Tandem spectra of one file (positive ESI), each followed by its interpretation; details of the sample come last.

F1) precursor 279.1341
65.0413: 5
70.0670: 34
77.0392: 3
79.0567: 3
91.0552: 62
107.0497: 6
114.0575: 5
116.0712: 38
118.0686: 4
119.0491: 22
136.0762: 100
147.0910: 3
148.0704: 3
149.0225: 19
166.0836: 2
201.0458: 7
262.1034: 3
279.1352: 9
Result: [M+H]+ of C14H18N2O4. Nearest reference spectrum tyrosyl-proline, NC(Cc1ccc(O)cc1)C(=O)N1CCCC1C(=O)O; the fit is partial, so an isomer is as likely. Class: Organic acids and derivatives > Carboxylic acids and derivatives. Retention time: 1.9 min.
Peak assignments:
91.0552 = C7H7+
116.0712 = C5H10NO2+
119.0491 = C8H7O+
136.0762 = C8H10NO+
147.0910 = C9H11N2+
279.1352 = C14H19N2O4+ precursor

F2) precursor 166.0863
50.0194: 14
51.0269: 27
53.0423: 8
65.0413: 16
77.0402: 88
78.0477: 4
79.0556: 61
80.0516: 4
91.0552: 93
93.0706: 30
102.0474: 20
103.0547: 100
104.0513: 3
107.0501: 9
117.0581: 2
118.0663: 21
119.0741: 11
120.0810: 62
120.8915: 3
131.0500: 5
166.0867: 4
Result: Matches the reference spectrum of Phenylalanine. Formula C9H11NO2, ion [M+H]+, structure c1ccc(CC(N)C(=O)O)cc1. Class: Organic acids and derivatives / Carboxylic acids and derivatives. Retention time: 2.0 min.
Peak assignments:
91.0552 = C7H7+ benzyl/tropylium
93.0706 = C7H9+
102.0474 = C8H6+•
103.0547 = C8H7+
118.0663 = C8H8N+
119.0741 = C8H9N+•
120.0810 = C8H10N+ phenylalanine immonium
166.0867 = C9H12NO2+ precursor

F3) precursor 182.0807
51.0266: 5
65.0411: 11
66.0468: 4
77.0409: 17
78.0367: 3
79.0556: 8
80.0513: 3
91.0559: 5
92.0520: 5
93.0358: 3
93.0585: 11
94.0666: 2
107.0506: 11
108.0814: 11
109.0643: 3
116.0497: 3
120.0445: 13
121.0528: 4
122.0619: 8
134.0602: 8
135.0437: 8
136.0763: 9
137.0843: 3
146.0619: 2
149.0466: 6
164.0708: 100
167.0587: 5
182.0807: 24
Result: C9H12NO3+; most likely C9H11NO3 as [M+H]+. No structure assigned. Estimated probability 0.95. Retention time: 2.0 min.
Peak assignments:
93.0585 = C6H7N+•
108.0814 = C7H10N+
120.0445 = C7H6NO+
134.0602 = C8H8NO+
135.0437 = C8H7O2+
136.0763 = C8H10NO+
164.0708 = C9H10NO2+
182.0807 = C9H12NO3+ precursor

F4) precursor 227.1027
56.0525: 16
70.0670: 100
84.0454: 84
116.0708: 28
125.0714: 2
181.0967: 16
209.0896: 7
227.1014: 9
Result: [M+H]+, C10H14N2O4, C1CC(C(=O)N2CCCC2C(=O)O)NC1=O, PyroGlu-Pro [level 2]. Class: Carboxylic acids and derivatives. Retention time: 2.0 min.
Peak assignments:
84.0454 = C4H6NO+
116.0708 = C5H10NO2+
125.0714 = C6H9N2O+
181.0967 = C9H13N2O2+
227.1014 = C10H15N2O4+ precursor

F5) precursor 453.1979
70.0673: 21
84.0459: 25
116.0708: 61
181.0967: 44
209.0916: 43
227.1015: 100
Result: Composition C20H29N4O8+; not identified further. Estimated probability 0.93. Retention time: 2.0 min.
Peak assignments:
116.0708 = C5H10NO2+
181.0967 = C9H13N2O2+
209.0916 = C10H13N2O3+

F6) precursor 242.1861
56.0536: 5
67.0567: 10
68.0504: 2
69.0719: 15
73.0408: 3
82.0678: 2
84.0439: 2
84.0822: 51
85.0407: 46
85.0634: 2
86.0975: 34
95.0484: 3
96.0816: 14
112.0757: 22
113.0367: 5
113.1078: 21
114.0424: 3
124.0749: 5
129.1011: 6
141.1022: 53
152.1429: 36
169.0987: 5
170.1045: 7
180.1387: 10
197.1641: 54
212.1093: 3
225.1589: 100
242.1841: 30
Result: C12H24N3O2+; most likely C12H23N3O2 as [M+H]+. No structure assigned. Estimated probability 0.73. Retention time: 2.0 min.
Ranked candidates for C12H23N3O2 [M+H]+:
34% 3-(4-aminobutyl)-6-(2-methylpropyl)piperazine-2,5-dione, CC(C)CC1NC(=O)C(CCCCN)NC1=O
12% 3-(4-aminobutyl)-6-[(2S)-butan-2-yl]piperazine-2,5-dione, CCC(C)C1NC(=O)C(CCCCN)NC1=O (in silico)
54% none of these
Peak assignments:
85.0407 = C3H5N2O+
86.0975 = C5H12N+
96.0816 = C6H10N+
112.0757 = C6H10NO+
113.1078 = C6H13N2+
124.0749 = C7H10NO+
141.1022 = C7H13N2O+
152.1429 = C10H18N+
169.0987 = C8H13N2O2+
180.1387 = C11H18NO+
197.1641 = C11H21N2O+
225.1589 = C12H21N2O2+
242.1841 = C12H24N3O2+ precursor

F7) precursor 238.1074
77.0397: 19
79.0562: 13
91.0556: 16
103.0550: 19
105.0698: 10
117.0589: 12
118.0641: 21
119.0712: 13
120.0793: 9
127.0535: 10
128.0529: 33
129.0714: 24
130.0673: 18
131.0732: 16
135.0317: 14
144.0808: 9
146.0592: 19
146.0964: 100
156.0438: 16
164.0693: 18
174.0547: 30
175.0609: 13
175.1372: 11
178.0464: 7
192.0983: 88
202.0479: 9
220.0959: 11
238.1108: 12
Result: C12H16NO4+; most likely C12H15NO4 as [M+H]+. No structure assigned. Class: Carboxylic acids and derivatives. Estimated probability 0.98. Retention time: 2.1 min.
Peak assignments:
77.0397 = C6H5+
91.0556 = C7H7+
103.0550 = C8H7+
105.0698 = C8H9+
119.0712 = C5H11O3+
127.0535 = C10H7+
129.0714 = C10H9+
131.0732 = C9H9N+•
135.0317 = C7H5NO2+•
144.0808 = C10H10N+
146.0964 = C10H12N+
156.0438 = C10H6NO+
174.0547 = C10H8NO2+
220.0959 = C12H14NO3+
238.1108 = C12H16NO4+ precursor

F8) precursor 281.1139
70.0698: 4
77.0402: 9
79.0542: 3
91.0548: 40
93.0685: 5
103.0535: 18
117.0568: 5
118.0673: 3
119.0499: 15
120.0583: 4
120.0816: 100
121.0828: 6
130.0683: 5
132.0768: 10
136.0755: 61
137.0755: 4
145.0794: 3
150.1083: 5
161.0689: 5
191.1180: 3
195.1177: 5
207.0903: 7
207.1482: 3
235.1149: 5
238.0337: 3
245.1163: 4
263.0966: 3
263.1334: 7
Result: C13H17N2O5+; most likely C13H16N2O5 as [M+H]+. No structure assigned. Class: Carboxylic acids and derivatives. Estimated probability 0.95. Retention time: 2.1 min.
Ranked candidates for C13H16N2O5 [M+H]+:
38% H-phe-asp-oh, NC(Cc1ccccc1)C(=O)NC(CC(=O)O)C(=O)O
9% Asp-Phe, NC(CC(=O)O)C(=O)NC(Cc1ccccc1)C(=O)O
53% none of these
Peak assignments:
91.0548 = C7H7+
103.0535 = C8H7+
119.0499 = C8H7O+
120.0816 = C8H10N+
136.0755 = C8H10NO+

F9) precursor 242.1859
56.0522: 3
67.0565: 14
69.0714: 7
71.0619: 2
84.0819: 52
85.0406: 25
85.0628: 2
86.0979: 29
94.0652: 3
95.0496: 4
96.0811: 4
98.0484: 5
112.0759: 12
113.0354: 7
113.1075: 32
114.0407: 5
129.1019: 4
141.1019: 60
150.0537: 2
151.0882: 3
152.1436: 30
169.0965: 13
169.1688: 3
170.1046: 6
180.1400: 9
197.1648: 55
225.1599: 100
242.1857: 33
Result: C12H24N3O2+; most likely C12H23N3O2 as [M+H]+. No structure assigned. Estimated probability 0.72. Retention time: 2.1 min.
Ranked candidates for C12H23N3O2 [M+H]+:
40% 3-(4-aminobutyl)-6-(2-methylpropyl)piperazine-2,5-dione, CC(C)CC1NC(=O)C(CCCCN)NC1=O
10% 3-(4-aminobutyl)-6-[(2S)-butan-2-yl]piperazine-2,5-dione, CCC(C)C1NC(=O)C(CCCCN)NC1=O (in silico)
50% none of these
Peak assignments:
84.0819 = C5H10N+
85.0406 = C3H5N2O+
95.0496 = C6H7O+
96.0811 = C6H10N+
112.0759 = C6H10NO+
113.0354 = C4H5N2O2+
113.1075 = C6H13N2+
141.1019 = C7H13N2O+
152.1436 = C10H18N+
169.0965 = C8H13N2O2+
180.1400 = C11H18NO+
197.1648 = C11H21N2O+
225.1599 = C12H21N2O2+
242.1857 = C12H24N3O2+ precursor

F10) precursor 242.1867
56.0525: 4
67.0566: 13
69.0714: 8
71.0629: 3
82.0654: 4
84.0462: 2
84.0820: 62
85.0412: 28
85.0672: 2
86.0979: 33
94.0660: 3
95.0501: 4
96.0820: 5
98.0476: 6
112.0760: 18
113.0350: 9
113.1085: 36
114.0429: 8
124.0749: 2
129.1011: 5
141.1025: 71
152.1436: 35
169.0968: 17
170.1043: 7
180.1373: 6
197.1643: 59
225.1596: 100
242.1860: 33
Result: C12H24N3O2+; most likely C12H23N3O2 as [M+H]+. No structure assigned. Estimated probability 0.72. Retention time: 2.2 min.
Ranked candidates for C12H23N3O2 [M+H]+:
40% 3-(4-aminobutyl)-6-(2-methylpropyl)piperazine-2,5-dione, CC(C)CC1NC(=O)C(CCCCN)NC1=O
10% 3-(4-aminobutyl)-6-[(2S)-butan-2-yl]piperazine-2,5-dione, CCC(C)C1NC(=O)C(CCCCN)NC1=O (in silico)
50% none of these
Peak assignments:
84.0820 = C5H10N+
96.0820 = C6H10N+
112.0760 = C6H10NO+
113.0350 = C4H5N2O2+
113.1085 = C6H13N2+
141.1025 = C7H13N2O+
152.1436 = C10H18N+
169.0968 = C8H13N2O2+
197.1643 = C11H21N2O+
225.1596 = C12H21N2O2+
242.1860 = C12H24N3O2+ precursor

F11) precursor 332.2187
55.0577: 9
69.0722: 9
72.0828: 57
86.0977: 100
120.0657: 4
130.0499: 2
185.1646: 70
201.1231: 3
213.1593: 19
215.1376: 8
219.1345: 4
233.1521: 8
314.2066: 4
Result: C15H30N3O5+; most likely C15H29N3O5 as [M+H]+. No structure assigned. Estimated probability 0.98. Retention time: 2.2 min.
Ranked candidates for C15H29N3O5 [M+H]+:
9% Leu-Val-Thr, CC(C)CC(N)C(=O)NC(C(=O)NC(C(=O)O)C(C)O)C(C)C
3% Ile-Val-Thr, CCC(C)C(N)C(=O)NC(C(=O)NC(C(=O)O)C(C)O)C(C)C
88% none of these
Peak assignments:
86.0977 = C5H12N+
185.1646 = C10H21N2O+
213.1593 = C11H21N2O2+
314.2066 = C15H28N3O4+

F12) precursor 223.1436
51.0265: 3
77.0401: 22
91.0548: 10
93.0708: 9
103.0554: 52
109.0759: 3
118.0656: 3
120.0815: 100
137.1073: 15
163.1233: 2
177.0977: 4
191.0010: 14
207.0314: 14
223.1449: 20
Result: Composition C12H19N2O2+; not identified further. Estimated probability 0.98. Retention time: 2.2 min.
Peak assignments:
91.0548 = C7H7+
93.0708 = C7H9+
103.0554 = C8H7+
120.0815 = C8H10N+
137.1073 = C8H13N2+
223.1449 = C12H19N2O2+ precursor

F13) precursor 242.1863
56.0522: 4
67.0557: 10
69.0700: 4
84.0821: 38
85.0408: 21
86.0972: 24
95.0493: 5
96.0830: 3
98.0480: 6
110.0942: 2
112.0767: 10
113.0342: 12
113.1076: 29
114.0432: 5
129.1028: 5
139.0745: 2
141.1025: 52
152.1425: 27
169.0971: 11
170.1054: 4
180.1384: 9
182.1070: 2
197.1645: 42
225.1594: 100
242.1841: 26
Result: C12H24N3O2+; most likely C12H23N3O2 as [M+H]+. No structure assigned. Estimated probability 0.72. Retention time: 2.2 min.
Ranked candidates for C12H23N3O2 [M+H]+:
40% 3-(4-aminobutyl)-6-(2-methylpropyl)piperazine-2,5-dione, CC(C)CC1NC(=O)C(CCCCN)NC1=O
10% 3-(4-aminobutyl)-6-[(2S)-butan-2-yl]piperazine-2,5-dione, CCC(C)C1NC(=O)C(CCCCN)NC1=O (in silico)
50% none of these
Peak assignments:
69.0700 = C5H9+
84.0821 = C5H10N+
85.0408 = C3H5N2O+
86.0972 = C5H12N+
95.0493 = C6H7O+
112.0767 = C6H10NO+
113.0342 = C4H5N2O2+
113.1076 = C6H13N2+
129.1028 = C6H13N2O+
141.1025 = C7H13N2O+
169.0971 = C8H13N2O2+
180.1384 = C11H18NO+
197.1645 = C11H21N2O+
225.1594 = C12H21N2O2+
242.1841 = C12H24N3O2+ precursor

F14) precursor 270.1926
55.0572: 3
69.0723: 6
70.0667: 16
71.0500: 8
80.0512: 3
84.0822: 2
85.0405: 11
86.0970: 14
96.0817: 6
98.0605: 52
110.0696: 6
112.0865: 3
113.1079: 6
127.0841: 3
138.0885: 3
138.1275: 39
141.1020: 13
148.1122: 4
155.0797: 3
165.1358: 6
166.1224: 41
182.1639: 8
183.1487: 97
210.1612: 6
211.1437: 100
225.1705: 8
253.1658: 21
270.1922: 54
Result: C12H24N5O2+; most likely C12H23N5O2 as [M+H]+. No structure assigned. Class: Carboxylic acids and derivatives. Estimated probability 0.98. Retention time: 2.2 min.
Ranked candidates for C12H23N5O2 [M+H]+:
44% cyclo(L-Leu-Arg), CC(C)CC1NC(=O)C(CCCNC(=N)N)NC1=O
7% CCC(C)C1NC(=O)C(CCCNC(=N)N)NC1=O (in silico)
49% none of these
Peak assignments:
71.0500 = C4H7O+
85.0405 = C3H5N2O+
86.0970 = C5H12N+
96.0817 = C6H10N+
98.0605 = C5H8NO+
113.1079 = C6H13N2+
138.1275 = C9H16N+
141.1020 = C7H13N2O+
165.1358 = C5H17N4O2+
166.1224 = C10H16NO+
183.1487 = C10H19N2O+
210.1612 = C11H20N3O+
211.1437 = C11H19N2O2+
225.1705 = C11H21N4O+
253.1658 = C12H21N4O2+
270.1922 = C12H24N5O2+ precursor

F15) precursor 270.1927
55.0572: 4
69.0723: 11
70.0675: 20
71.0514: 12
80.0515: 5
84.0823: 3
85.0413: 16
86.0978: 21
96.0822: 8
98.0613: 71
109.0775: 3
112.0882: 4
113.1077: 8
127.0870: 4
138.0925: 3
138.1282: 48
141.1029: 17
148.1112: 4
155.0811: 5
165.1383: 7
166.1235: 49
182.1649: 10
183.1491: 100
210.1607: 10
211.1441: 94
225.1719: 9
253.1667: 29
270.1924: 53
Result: C12H24N5O2+; most likely C12H23N5O2 as [M+H]+. No structure assigned. Class: Carboxylic acids and derivatives. Estimated probability 0.98. Retention time: 2.2 min.
Ranked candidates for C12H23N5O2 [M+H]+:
44% cyclo(L-Leu-Arg), CC(C)CC1NC(=O)C(CCCNC(=N)N)NC1=O
7% CCC(C)C1NC(=O)C(CCCNC(=N)N)NC1=O (in silico)
49% none of these
Peak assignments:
86.0978 = C5H12N+
98.0613 = C5H8NO+
113.1077 = C6H13N2+
138.1282 = C9H16N+
141.1029 = C7H13N2O+
155.0811 = C7H11N2O2+
165.1383 = C10H17N2+
166.1235 = C10H16NO+
182.1649 = C10H20N3+
183.1491 = C10H19N2O+
210.1607 = C11H20N3O+
211.1441 = C11H19N2O2+
225.1719 = C11H21N4O+
253.1667 = C12H21N4O2+
270.1924 = C12H24N5O2+ precursor

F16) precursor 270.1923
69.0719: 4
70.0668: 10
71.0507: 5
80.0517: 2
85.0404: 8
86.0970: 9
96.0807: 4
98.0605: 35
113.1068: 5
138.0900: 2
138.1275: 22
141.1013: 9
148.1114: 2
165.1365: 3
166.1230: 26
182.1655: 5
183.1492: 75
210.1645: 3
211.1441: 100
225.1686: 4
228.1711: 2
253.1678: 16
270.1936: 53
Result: C12H24N5O2+; most likely C12H23N5O2 as [M+H]+. No structure assigned. Class: Carboxylic acids and derivatives. Estimated probability 0.99. Retention time: 2.3 min.
Ranked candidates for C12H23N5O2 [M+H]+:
44% cyclo(L-Leu-Arg), CC(C)CC1NC(=O)C(CCCNC(=N)N)NC1=O
7% CCC(C)C1NC(=O)C(CCCNC(=N)N)NC1=O (in silico)
49% none of these
Peak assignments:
85.0404 = C3H5N2O+
86.0970 = C5H12N+
98.0605 = C5H8NO+
113.1068 = C6H13N2+
138.1275 = C9H16N+
166.1230 = C10H16NO+
182.1655 = C10H20N3+
183.1492 = C10H19N2O+
211.1441 = C11H19N2O2+
253.1678 = C12H21N4O2+
270.1936 = C12H24N5O2+ precursor

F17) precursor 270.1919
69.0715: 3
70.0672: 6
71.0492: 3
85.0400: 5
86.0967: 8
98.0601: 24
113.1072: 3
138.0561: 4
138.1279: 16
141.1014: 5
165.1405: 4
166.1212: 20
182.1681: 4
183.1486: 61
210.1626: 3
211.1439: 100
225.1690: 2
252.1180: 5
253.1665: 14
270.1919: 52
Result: C12H24N5O2+; most likely C12H23N5O2 as [M+H]+. No structure assigned. Class: Carboxylic acids and derivatives. Estimated probability 0.99. Retention time: 2.3 min.
Ranked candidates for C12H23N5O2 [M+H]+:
44% cyclo(L-Leu-Arg), CC(C)CC1NC(=O)C(CCCNC(=N)N)NC1=O
7% CCC(C)C1NC(=O)C(CCCNC(=N)N)NC1=O (in silico)
49% none of these
Peak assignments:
85.0400 = C3H5N2O+
86.0967 = C5H12N+
98.0601 = C5H8NO+
138.1279 = C9H16N+
166.1212 = C8H14N4+•
211.1439 = C11H19N2O2+
253.1665 = C12H21N4O2+
270.1919 = C12H24N5O2+ precursor

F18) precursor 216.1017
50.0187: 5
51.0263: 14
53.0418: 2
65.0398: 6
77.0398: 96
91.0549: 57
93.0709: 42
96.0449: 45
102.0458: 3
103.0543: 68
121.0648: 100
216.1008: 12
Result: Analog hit: Ritodrine | CC(NCCc1ccc(O)cc1)C(O)c1ccc(O)cc1 | [M+H-H2O]+ | delta -54.0470 | -C4H6. Ion formula C13H14NO2+. The link is tentative. Retention time: 2.3 min.
Peak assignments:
65.0398 = C5H5+
77.0398 = C6H5+
91.0549 = C7H7+
93.0709 = C7H9+
96.0449 = C5H6NO+
103.0543 = C8H7+
121.0648 = C8H9O+
216.1008 = C13H14NO2+ precursor

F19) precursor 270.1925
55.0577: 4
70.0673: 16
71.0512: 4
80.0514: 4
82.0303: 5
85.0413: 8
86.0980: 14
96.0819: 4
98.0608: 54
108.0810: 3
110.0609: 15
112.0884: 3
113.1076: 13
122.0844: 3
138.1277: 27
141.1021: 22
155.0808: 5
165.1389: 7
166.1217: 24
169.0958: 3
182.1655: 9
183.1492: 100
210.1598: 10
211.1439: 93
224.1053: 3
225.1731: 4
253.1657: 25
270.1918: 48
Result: C12H24N5O2+; most likely C12H23N5O2 as [M+H]+. No structure assigned. Class: Carboxylic acids and derivatives. Estimated probability 0.98. Retention time: 2.4 min.
Ranked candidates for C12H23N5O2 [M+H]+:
44% cyclo(L-Leu-Arg), CC(C)CC1NC(=O)C(CCCNC(=N)N)NC1=O
7% CCC(C)C1NC(=O)C(CCCNC(=N)N)NC1=O (in silico)
49% none of these
Peak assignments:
96.0819 = C6H10N+
98.0608 = C5H8NO+
110.0609 = C6H8NO+
113.1076 = C6H13N2+
138.1277 = C9H16N+
141.1021 = C7H13N2O+
165.1389 = C10H17N2+
166.1217 = C8H14N4+•
182.1655 = C10H20N3+
183.1492 = C10H19N2O+
210.1598 = C11H20N3O+
211.1439 = C11H19N2O2+
225.1731 = C11H21N4O+
253.1657 = C12H21N4O2+
270.1918 = C12H24N5O2+ precursor

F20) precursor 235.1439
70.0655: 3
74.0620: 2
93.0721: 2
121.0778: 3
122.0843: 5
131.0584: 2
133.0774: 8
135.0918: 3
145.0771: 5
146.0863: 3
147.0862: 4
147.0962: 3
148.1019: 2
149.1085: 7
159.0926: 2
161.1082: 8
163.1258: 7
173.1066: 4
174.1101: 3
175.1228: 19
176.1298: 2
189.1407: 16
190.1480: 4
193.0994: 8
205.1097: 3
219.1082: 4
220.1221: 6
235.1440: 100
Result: C13H19N2O2+; most likely C13H18N2O2 as [M+H]+. No structure assigned. Estimated probability 0.97. Retention time: 2.4 min.
Peak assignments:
70.0655 = C4H8N+
122.0843 = C7H10N2+•
133.0774 = C8H9N2+
135.0918 = C8H11N2+
145.0771 = C9H9N2+
149.1085 = C9H13N2+
159.0926 = C10H11N2+
161.1082 = C10H13N2+
173.1066 = C11H13N2+
175.1228 = C11H15N2+
190.1480 = C12H18N2+•
205.1097 = C12H15NO2+•
220.1221 = C12H16N2O2+•
235.1440 = C13H19N2O2+ precursor

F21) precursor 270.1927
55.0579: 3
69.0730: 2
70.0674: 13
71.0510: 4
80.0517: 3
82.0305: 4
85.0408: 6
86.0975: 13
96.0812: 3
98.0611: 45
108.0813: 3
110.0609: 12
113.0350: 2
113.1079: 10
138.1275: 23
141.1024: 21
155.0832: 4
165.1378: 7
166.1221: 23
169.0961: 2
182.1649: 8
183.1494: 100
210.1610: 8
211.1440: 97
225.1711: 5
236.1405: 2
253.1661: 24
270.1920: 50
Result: C12H24N5O2+; most likely C12H23N5O2 as [M+H]+. No structure assigned. Class: Carboxylic acids and derivatives. Estimated probability 0.99. Retention time: 2.4 min.
Ranked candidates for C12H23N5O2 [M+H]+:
44% cyclo(L-Leu-Arg), CC(C)CC1NC(=O)C(CCCNC(=N)N)NC1=O
7% CCC(C)C1NC(=O)C(CCCNC(=N)N)NC1=O (in silico)
49% none of these
Peak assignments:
85.0408 = C3H5N2O+
86.0975 = C5H12N+
98.0611 = C5H8NO+
110.0609 = C6H8NO+
113.1079 = C6H13N2+
138.1275 = C9H16N+
141.1024 = C7H13N2O+
165.1378 = C10H17N2+
166.1221 = C10H16NO+
182.1649 = C10H20N3+
183.1494 = C10H19N2O+
210.1610 = C11H20N3O+
211.1440 = C11H19N2O2+
225.1711 = C11H21N4O+
253.1661 = C12H21N4O2+
270.1920 = C12H24N5O2+ precursor

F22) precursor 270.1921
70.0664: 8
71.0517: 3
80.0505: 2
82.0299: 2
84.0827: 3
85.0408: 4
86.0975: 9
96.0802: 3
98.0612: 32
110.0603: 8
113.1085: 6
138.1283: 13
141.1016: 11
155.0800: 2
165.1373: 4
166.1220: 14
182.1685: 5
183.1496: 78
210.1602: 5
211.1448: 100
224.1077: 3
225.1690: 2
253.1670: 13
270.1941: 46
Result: C12H24N5O2+; most likely C12H23N5O2 as [M+H]+. No structure assigned. Class: Carboxylic acids and derivatives. Estimated probability 0.99. Retention time: 2.4 min.
Ranked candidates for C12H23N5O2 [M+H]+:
44% cyclo(L-Leu-Arg), CC(C)CC1NC(=O)C(CCCNC(=N)N)NC1=O
7% CCC(C)C1NC(=O)C(CCCNC(=N)N)NC1=O (in silico)
49% none of these
Peak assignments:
70.0664 = C4H8N+
85.0408 = C3H5N2O+
86.0975 = C5H12N+
98.0612 = C5H8NO+
110.0603 = C6H8NO+
113.1085 = C6H13N2+
138.1283 = C9H16N+
183.1496 = C10H19N2O+
210.1602 = C11H20N3O+
211.1448 = C11H19N2O2+
253.1670 = C12H21N4O2+
270.1941 = C12H24N5O2+ precursor

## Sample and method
Source given for the study: vinegar
Mass spectrometer: Agilent 5977B,  TripleTOF5600
Run details: material: commercial vinegar
Project: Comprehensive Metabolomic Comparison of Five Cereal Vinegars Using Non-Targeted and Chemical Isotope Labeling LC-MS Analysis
